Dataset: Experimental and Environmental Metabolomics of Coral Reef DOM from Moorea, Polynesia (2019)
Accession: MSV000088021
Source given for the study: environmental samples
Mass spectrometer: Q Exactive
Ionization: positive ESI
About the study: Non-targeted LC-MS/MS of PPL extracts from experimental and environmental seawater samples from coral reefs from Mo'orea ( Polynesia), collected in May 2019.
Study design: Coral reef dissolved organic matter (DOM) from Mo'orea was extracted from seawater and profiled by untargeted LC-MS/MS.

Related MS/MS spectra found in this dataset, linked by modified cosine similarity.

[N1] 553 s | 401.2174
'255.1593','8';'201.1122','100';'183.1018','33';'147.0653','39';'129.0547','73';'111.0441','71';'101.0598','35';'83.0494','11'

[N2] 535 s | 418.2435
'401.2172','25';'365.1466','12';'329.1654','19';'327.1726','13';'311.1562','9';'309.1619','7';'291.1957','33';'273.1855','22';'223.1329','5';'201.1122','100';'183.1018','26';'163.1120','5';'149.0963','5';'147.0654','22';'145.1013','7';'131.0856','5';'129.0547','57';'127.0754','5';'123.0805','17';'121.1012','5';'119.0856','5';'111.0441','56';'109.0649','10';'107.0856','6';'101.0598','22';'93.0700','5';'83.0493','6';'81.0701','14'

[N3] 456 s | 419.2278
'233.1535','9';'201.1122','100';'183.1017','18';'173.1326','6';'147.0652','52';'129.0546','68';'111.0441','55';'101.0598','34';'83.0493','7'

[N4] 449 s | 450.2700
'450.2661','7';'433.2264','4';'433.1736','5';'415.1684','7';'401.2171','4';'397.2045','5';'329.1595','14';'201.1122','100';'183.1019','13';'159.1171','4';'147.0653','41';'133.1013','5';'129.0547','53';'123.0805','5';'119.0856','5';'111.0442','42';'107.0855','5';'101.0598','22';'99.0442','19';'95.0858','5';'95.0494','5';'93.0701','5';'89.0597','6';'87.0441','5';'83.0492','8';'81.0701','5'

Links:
N3 - N1: 18.0104 (+H2O)
N4 - N3: 31.0421 (+CH5N)
N3 - N2: 0.9843 (+O -HN)

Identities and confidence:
N3: [M+H]+ of C20H34O9. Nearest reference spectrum (AA-BD)2 linear, O=C(O)CCCCC(=O)OCCCCOC(=O)CCCCC(=O)OCCCCO; the fit is partial, so an isomer is as likely.
N1: Fragment formulas: 201.1122 C10H17O4+, 129.0547 C6H9O3+, 111.0441 C6H7O2+. The ion is C20H33O8+. Class: Carboxylic acids and derivatives.
N4: C21H40NO9+; most likely C21H36O9 as [M+NH4]+. No structure assigned.
N2: The ion is C20H36NO8+.
